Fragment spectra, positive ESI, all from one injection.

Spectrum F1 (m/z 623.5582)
ion at 195.034, 2
ion at 236.237, 10
ion at 237.240, 6
ion at 254.262, 4
ion at 264.270, 2
ion at 265.269, 6
ion at 339.289, 8 (C21H39O3+)
ion at 341.302, 19
ion at 341.339, 2
ion at 371.047, 7
ion at 371.063, 5
ion at 587.593, 3
ion at 605.548, 100 (C39H73O4+ (H2O lost))
ion at 605.610, 37
ion at 623.550, 9
Assignment: Ion C39H75O5+, likely [M+H]+ of C39H74O5; structure open. Confidence 0.97. It comes off at 519 s.

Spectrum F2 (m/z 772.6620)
ion at 184.073, 27
ion at 341.305, 82 (C21H41O3+)
ion at 359.318, 6 (C21H43O4+)
ion at 397.331, 100 (C24H45O4+)
ion at 453.350, 5
ion at 453.368, 5
ion at 471.372, 16 (C27H51O6+)
ion at 490.345, 4
ion at 607.561, 27
ion at 631.578, 6
ion at 633.542, 4
ion at 649.495, 4
ion at 668.487, 4
ion at 668.517, 5
ion at 668.562, 5
ion at 690.640, 5 (C44H84NO4+ (CH6O4 lost))
ion at 710.549, 6
ion at 712.505, 45
ion at 712.564, 5
ion at 737.621, 64
ion at 755.610, 17
ion at 755.647, 19
Assignment: Ion C45H90NO8+, likely [M+NH4]+ of C45H86O8; structure open. Confidence 0.93. It comes off at 520 s.

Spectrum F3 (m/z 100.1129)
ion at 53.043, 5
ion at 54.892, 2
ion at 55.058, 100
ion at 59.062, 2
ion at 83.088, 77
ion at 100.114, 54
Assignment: Unknown. It comes off at 527 s.

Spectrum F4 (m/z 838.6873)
ion at 263.234, 1
ion at 337.275, 3 (C21H37O3+)
ion at 517.420, 3
ion at 519.437, 2 (C33H59O4+)
ion at 541.414, 3
ion at 541.441, 1
ion at 543.440, 15 (C35H59O4+)
ion at 545.457, 2 (C35H61O4+)
ion at 565.479, 2 (C35H65O5+)
ion at 595.474, 1 (C39H63O4+)
ion at 597.487, 11 (C39H65O4+)
ion at 599.507, 2 (C39H67O4+)
ion at 623.490, 1
ion at 626.988, 1
ion at 761.503, 5
ion at 773.541, 3
ion at 778.594, 1
ion at 779.604, 1
ion at 791.538, 3
ion at 821.607, 1
ion at 821.660, 5 (C53H89O6+ (NH3 lost))
ion at 838.683, 100 (C53H92NO6+ (precursor))
Assignment: Precursor ion composition C53H92NO6+; no structure assigned. It comes off at 566 s.

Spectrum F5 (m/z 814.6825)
ion at 184.073, 3
ion at 261.222, 1 (C18H29O+)
ion at 311.261, 1
ion at 339.288, 3 (C21H39O3+)
ion at 493.424, 3 (C31H57O4+)
ion at 515.406, 5 (C33H55O4+)
ion at 517.422, 6 (C33H57O4+)
ion at 519.438, 20 (C33H59O4+)
ion at 521.452, 2
ion at 541.428, 1 (C35H57O4+)
ion at 543.438, 4 (C35H59O4+)
ion at 547.468, 2
ion at 571.471, 4 (C37H63O4+)
ion at 573.485, 5 (C37H65O4+)
ion at 575.498, 3
ion at 597.485, 1 (C39H65O4+)
ion at 599.501, 11 (C39H67O4+)
ion at 601.515, 7 (C39H69O4+)
ion at 603.030, 1
ion at 603.535, 5 (C39H71O4+)
ion at 797.663, 5 (C51H89O6+ (NH3 lost))
ion at 814.688, 100 (C51H92NO6+ (precursor))
Assignment: Ion C51H92NO6+, likely [M+NH4]+ of C51H88O6; structure open. Class: Glycerolipids. Confidence 0.94. It comes off at 577 s.

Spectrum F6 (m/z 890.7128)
ion at 243.213, 3
ion at 261.221, 3
ion at 311.258, 6 (C19H35O3+)
ion at 335.261, 7
ion at 545.454, 10 (C35H61O4+)
ion at 569.457, 13 (C37H61O4+)
ion at 571.468, 28 (C37H63O4+)
ion at 575.510, 3
ion at 577.515, 24
ion at 591.496, 100 (C37H67O5+)
ion at 593.451, 4
ion at 593.498, 3
ion at 595.468, 58 (C39H63O4+)
ion at 597.488, 11 (C39H65O4+)
ion at 599.507, 4
ion at 603.534, 40 (C39H71O4+)
ion at 617.511, 34 (C39H69O5+)
ion at 619.473, 6 (C41H63O4+)
ion at 623.505, 4
ion at 647.510, 3
ion at 855.723, 3
ion at 873.725, 38
Assignment: The ion is C57H96NO6+. Class: Glycerolipids. Confidence 0.99. It comes off at 580 s.

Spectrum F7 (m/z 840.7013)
ion at 261.223, 1 (C18H29O+)
ion at 337.273, 1 (C21H37O3+)
ion at 339.289, 3 (C21H39O3+)
ion at 519.438, 4 (C33H59O4+)
ion at 521.452, 3
ion at 541.420, 6
ion at 543.439, 6 (C35H59O4+)
ion at 545.454, 17 (C35H61O4+)
ion at 567.440, 1 (C37H59O4+)
ion at 569.452, 2 (C37H61O4+)
ion at 571.478, 1
ion at 573.481, 6
ion at 575.502, 4 (C37H67O4+)
ion at 595.464, 1
ion at 597.482, 3
ion at 599.500, 12 (C39H67O4+)
ion at 601.513, 18
ion at 603.533, 1 (C39H71O4+)
ion at 625.518, 2 (C41H69O4+)
ion at 805.667, 1 (C53H89O5+ (H2O + NH3 lost))
ion at 823.671, 9
ion at 840.700, 100 (C53H94NO6+ (precursor))
Assignment: Level 4: C53H94NO6+. It comes off at 584 s.

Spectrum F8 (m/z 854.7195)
ion at 243.216, 1
ion at 297.239, 1
ion at 337.275, 3 (C21H37O3+)
ion at 509.437, 1 (C35H57O2+)
ion at 533.458, 2 (C34H61O4+)
ion at 535.463, 1
ion at 535.488, 1 (C38H63O+)
ion at 550.543, 1
ion at 557.449, 4
ion at 559.470, 16 (C36H63O4+)
ion at 561.478, 1
ion at 573.485, 1 (C37H65O4+)
ion at 597.484, 13 (C39H65O4+)
ion at 599.500, 4 (C39H67O4+)
ion at 601.516, 1 (C39H69O4+)
ion at 649.593, 1 (C45H77O2+)
ion at 772.639, 1
ion at 836.769, 2
ion at 836.795, 1
ion at 837.699, 5 (C54H93O6+ (NH3 lost))
ion at 851.981, 1
ion at 854.717, 100 (C54H96NO6+ (precursor))
Assignment: The ion is C54H96NO6+. Class: Glycerolipids. Confidence 0.98. It comes off at 592 s.

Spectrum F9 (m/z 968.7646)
ion at 201.163, 1
ion at 203.180, 1
ion at 269.228, 1
ion at 311.237, 1
ion at 337.275, 2 (C21H37O3+)
ion at 339.288, 1 (C21H39O3+)
ion at 361.271, 1
ion at 385.273, 1 (C25H37O3+)
ion at 621.480, 2
ion at 623.499, 16 (C41H67O4+)
ion at 645.488, 1 (C43H65O4+)
ion at 647.498, 13
ion at 649.513, 6
ion at 669.485, 2 (C45H65O4+)
ion at 671.497, 3
ion at 951.737, 4 (C63H99O6+ (NH3 lost))
ion at 965.636, 1
ion at 968.765, 100 (C63H102NO6+ (precursor))
Assignment: The ion is C63H102NO6+. Confidence 1.00. It comes off at 597 s.

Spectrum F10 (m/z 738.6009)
ion at 135.118, 3
ion at 147.117, 3
ion at 217.196, 3
ion at 243.214, 3
ion at 257.227, 3
ion at 287.274, 3
ion at 369.351, 100 (C27H45+)
ion at 385.336, 3
ion at 580.528, 3
ion at 738.590, 29
Assignment: Ion C47H80NO5+, likely [M+NH4]+ of C47H76O5; structure open. Class: Steroids and steroid derivatives. Confidence 0.90. It comes off at 601 s.
Structure candidates for C47H76O5 [M+NH4]+, most likely first: CCCCCC(O)C=CC1C(O)CC(=O)C1CC=CCCCC(=O)OC1CCC2(C)C(=CCC3C2CCC2(C)C(C(C)CCCC(C)C)CCC32)C1: 0.14; none of these: 0.86

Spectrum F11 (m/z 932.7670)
ion at 573.470, 1
ion at 587.504, 11 (C38H67O4+)
ion at 589.513, 1
ion at 599.492, 2
ion at 610.595, 1
ion at 611.503, 3 (C40H67O4+)
ion at 613.526, 1
ion at 623.497, 2
ion at 635.493, 3
ion at 637.504, 1
ion at 637.528, 1
ion at 647.494, 3
ion at 849.677, 1
ion at 850.691, 26 (C54H92NO6+ (C6H10 lost))
ion at 897.738, 1
ion at 914.829, 10
ion at 915.721, 2
ion at 915.747, 2 (C60H99O6+ (NH3 lost))
ion at 915.782, 1
ion at 915.851, 1
ion at 926.714, 5
ion at 932.763, 100 (C60H102NO6+ (precursor))
Assignment: The ion is C60H102NO6+. Confidence 0.91. It comes off at 602 s.

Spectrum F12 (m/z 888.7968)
ion at 264.268, 4 (C18H34N+)
ion at 265.251, 2 (C18H33O+)
ion at 313.272, 1
ion at 339.290, 2 (C21H39O3+)
ion at 565.518, 1
ion at 575.497, 5
ion at 577.510, 7
ion at 578.524, 1
ion at 587.498, 3
ion at 589.516, 33 (C38H69O4+)
ion at 591.533, 27 (C38H71O4+)
ion at 593.552, 1
ion at 601.516, 24 (C39H69O4+)
ion at 603.525, 15
ion at 605.545, 2
ion at 606.612, 1
ion at 614.619, 4 (C42H80NO+)
ion at 615.534, 5 (C40H71O4+)
ion at 617.548, 1
ion at 870.859, 27
ion at 871.772, 4 (C56H103O6+ (NH3 lost))
ion at 888.797, 100 (C56H106NO6+ (precursor))
Assignment: The ion is C56H106NO6+. Class: Glycerolipids. Confidence 1.00. It comes off at 638 s.

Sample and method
Sample origin: Homo sapiens
Clinical group: healthy control
Method: positive mode QTOF
Material: fasted plasma
Study: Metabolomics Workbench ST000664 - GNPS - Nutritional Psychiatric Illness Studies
